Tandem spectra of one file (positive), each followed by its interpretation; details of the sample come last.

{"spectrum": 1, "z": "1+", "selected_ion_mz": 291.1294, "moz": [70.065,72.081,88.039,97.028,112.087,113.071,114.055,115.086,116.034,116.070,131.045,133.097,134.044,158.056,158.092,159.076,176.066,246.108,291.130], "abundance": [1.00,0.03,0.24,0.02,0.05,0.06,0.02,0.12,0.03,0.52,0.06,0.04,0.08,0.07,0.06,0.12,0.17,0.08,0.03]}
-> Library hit: Argininosuccinic acid; C10H18N4O6; [M+H]+; N=C(NCCCC(N)C(=O)O)NC(CC(=O)O)C(=O)O. Class: Organic acids and derivatives > Carboxylic acids and derivatives.
Peaks: 70.065 C4H8N+ | 72.081 C4H10N+ | 88.039 C3H6NO2+ | 112.087 C5H10N3+ (C5H9NO6 lost) | 113.071 C5H9N2O+ (C5H10N2O5 lost) | 114.055 C5H8NO2+ (C5H11N3O4 lost) | 115.086 C5H11N2O+ (C5H8N2O5 lost) | 116.070 C5H10NO2+ (C5H9N3O4 lost) | 131.045 C4H7N2O3+ (C6H12N2O3 lost) | 133.097 C5H13N2O2+ (C5H6N2O4 lost) | 134.044 C4H8NO4+ (C6H11N3O2 lost) | 158.056 C5H8N3O3+ (C5H11NO3 lost) | 159.076 C6H11N2O3+ (C4H8N2O3 lost) | 176.066 C5H10N3O4+ (C5H9NO2 lost) | 246.108 C9H16N3O5+ (CH3NO lost) | 291.130 C10H19N4O6+ (precursor)

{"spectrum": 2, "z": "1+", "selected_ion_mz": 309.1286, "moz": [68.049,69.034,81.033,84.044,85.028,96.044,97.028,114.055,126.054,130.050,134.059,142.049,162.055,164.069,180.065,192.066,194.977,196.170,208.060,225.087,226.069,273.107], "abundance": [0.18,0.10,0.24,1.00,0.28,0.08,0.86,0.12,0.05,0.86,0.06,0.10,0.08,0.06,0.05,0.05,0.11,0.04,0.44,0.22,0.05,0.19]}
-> Ion C11H21N2O8+, likely [M+H]+ of C11H20N2O8; structure open. Class: Carboxylic acids and derivatives.
Structure candidates for C11H20N2O8 [M+H]+, most likely first: NC(=O)CCC(NCC(=O)C(O)C(O)C(O)CO)C(=O)O: 42% | none of these: 58%
Peaks: 68.049 C4H6N+ | 69.034 C4H5O+ | 81.033 C5H5O+ | 84.044 C4H6NO+ | 85.028 C4H5O2+ | 96.044 C5H6NO+ | 97.028 C5H5O2+ | 114.055 C5H8NO2+ (C6H13NO6 lost) | 126.054 C6H8NO2+ (C5H13NO6 lost) | 130.050 C5H8NO3+ (C6H13NO5 lost) | 134.059 C8H8NO+ (C3H13NO7 lost) | 142.049 C6H8NO3+ (C5H13NO5 lost) | 162.055 C9H8NO2+ (C2H13NO6 lost) | 180.065 C9H10NO3+ (C2H11NO5 lost) | 192.066 C10H10NO3+ (CH11NO5 lost) | 208.060 C10H10NO4+ (CH11NO4 lost) | 225.087 C10H13N2O4+ (CH8O4 lost) | 273.107 C11H17N2O6+ (2 H2O lost)

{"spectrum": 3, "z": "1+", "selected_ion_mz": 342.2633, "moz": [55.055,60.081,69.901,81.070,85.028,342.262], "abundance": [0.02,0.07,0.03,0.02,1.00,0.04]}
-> [M+H]+ of CAR 12:1, C19H35NO4 (rule-based lipid annotation).
Peaks: 60.081 C3H10N+ | 85.028 C4H5O2+ | 342.262 C19H36NO4+ (precursor)

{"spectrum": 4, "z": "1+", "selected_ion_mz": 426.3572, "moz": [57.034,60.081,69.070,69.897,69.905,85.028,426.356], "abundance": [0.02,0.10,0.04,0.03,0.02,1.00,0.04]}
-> The ion is C25H48NO4+. Class: Fatty Acyls.
Peaks: 60.081 C3H10N+ | 85.028 C4H5O2+ | 426.356 C25H48NO4+ (precursor)

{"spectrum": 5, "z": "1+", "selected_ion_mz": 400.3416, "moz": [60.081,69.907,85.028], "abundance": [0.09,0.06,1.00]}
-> The ion is C23H46NO4+. Class: Fatty Acyls.
Peaks: 60.081 C3H10N+ | 85.028 C4H5O2+

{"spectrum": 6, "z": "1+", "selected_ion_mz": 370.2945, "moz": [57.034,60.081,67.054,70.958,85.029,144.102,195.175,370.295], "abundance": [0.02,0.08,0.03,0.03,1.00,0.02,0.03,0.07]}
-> Lipid: CAR 14:1 (C21H39NO4, [M+H]+). Double-bond position and branching are not determined.
Peaks: 60.081 C3H10N+ | 85.029 C4H5O2+ | 370.295 C21H40NO4+ (precursor)

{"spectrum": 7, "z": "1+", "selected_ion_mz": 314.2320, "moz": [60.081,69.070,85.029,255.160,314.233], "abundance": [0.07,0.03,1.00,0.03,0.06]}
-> Level 3: CAR 10:1 | C17H31NO4 | [M+H]+. The chain is known only by its carbons and double bonds.
Peaks: 60.081 C3H10N+ | 85.029 C4H5O2+ | 314.233 C17H32NO4+ (precursor)

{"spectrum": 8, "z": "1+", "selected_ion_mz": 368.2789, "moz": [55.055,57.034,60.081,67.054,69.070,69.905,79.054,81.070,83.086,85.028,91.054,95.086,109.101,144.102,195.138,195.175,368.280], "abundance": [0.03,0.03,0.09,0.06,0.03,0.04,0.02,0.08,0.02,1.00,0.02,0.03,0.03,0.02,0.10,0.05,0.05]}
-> The ion is C21H38NO4+. Class: Fatty Acyls.
Peaks: 60.081 C3H10N+ | 67.054 C5H7+ | 81.070 C6H9+ | 85.028 C4H5O2+ | 195.138 C12H19O2+ (C9H19NO2 lost) | 195.175 C13H23O+ (C8H15NO3 lost) | 368.280 C21H38NO4+ (precursor)

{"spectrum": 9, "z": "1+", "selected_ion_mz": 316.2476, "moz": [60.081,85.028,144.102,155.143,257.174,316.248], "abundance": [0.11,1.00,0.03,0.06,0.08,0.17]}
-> Lipid CAR 10:0 (C17H33NO4, [M+H]+), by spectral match. Class: acylcarnitine.
Peaks: 60.081 C3H10N+ | 85.028 C4H5O2+ | 144.102 C7H14NO2+ (C10H20O2 lost) | 155.143 C10H19O+ (C7H15NO3 lost) | 257.174 C14H25O4+ (C3H9N lost) | 316.248 C17H34NO4+ (precursor)

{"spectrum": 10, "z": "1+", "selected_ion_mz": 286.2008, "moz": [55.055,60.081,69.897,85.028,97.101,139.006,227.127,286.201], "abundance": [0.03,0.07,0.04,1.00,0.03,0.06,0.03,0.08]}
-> acylcarnitine; CAR 8:1; C15H27NO4; [M+H]+. Double-bond position and branching are not determined.
Peaks: 60.081 C3H10N+ | 85.028 C4H5O2+ | 286.201 C15H28NO4+ (precursor)

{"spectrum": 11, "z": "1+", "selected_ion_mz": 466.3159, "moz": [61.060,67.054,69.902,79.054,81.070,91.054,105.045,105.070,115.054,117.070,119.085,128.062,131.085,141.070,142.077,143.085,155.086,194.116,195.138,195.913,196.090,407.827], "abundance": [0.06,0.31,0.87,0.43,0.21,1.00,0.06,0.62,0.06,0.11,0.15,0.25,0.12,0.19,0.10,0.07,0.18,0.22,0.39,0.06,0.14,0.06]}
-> The ion is C26H44NO6+.
Structure candidates for C26H40O6 [M+NH4]+, most likely first: Ethyl-(5R,12S)-diacetoxy-(6E,8E,10E,14Z)-eicosatetraenoate, CCCCCC=CCC(C=CC=CC=CC(CCCC(=O)OCC)OC(C)=O)OC(C)=O: 6% | CC(=O)OCC=C(C)CCC=C(CCC=C(CCC=C(C)C)COC(C)=O)COC(C)=O: 5% | CCCCCC(C=CC1C(OC(C)=O)CC2C=C(CCCCC(=O)OC)CC21)OC(C)=O: 3% | none of these: 86%
Peaks: 67.054 C5H7+ | 79.054 C6H7+ | 81.070 C6H9+ | 91.054 C7H7+ | 105.070 C8H9+ | 115.054 C9H7+ | 117.070 C9H9+ | 119.085 C9H11+ | 128.062 C10H8+• | 131.085 C10H11+ | 141.070 C11H9+ | 142.077 C11H10+• | 143.085 C11H11+ | 155.086 C12H11+ | 195.138 C12H19O2+
